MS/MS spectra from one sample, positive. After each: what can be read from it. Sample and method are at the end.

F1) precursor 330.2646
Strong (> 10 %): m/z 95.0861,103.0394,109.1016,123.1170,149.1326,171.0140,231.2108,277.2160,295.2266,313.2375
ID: Likely formula C18H32O4 ([M+NH4]+, ion C18H36NO4+). (p = 0.96). Eluted at 339 s.
Peak assignments: 313.2375 = C18H33O4+ (loss of NH3); 295.2266 = C18H31O3+ (loss of H2O + NH3); 277.2160 = C18H29O2+ (loss of 2 H2O + NH3); 231.2108 = C17H27+ (loss of CH9NO4); 149.1326 = C11H17+; 123.1170 = C9H15+; 109.1016 = C8H13+; 103.0394 = C4H7O3+; 95.0861 = C7H11+

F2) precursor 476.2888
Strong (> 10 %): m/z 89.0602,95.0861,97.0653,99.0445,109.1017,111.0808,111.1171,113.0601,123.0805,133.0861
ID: The ion is C23H42NO9+. (p = 0.93). Eluted at 340 s.
Peak assignments: 133.0861 = C6H13O3+; 123.0805 = C8H11O+; 113.0601 = C6H9O2+; 111.1171 = C8H15+; 111.0808 = C7H11O+; 109.1017 = C8H13+; 99.0445 = C5H7O2+; 97.0653 = C6H9O+; 95.0861 = C7H11+; 89.0602 = C4H9O2+

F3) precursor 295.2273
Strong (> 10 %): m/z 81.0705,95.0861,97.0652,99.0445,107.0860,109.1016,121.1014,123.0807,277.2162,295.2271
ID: The ion is C18H31O3+. (p = 1.00). Eluted at 344 s.
Peak assignments: 295.2271 = C18H31O3+ (precursor); 277.2162 = C18H29O2+ (loss of H2O); 123.0807 = C8H11O+; 121.1014 = C9H13+; 109.1016 = C8H13+; 107.0860 = C8H11+; 99.0445 = C5H7O2+; 97.0652 = C6H9O+; 95.0861 = C7H11+; 81.0705 = C6H9+

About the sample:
MS platform: Q Exactive
Run type: blank
Dataset: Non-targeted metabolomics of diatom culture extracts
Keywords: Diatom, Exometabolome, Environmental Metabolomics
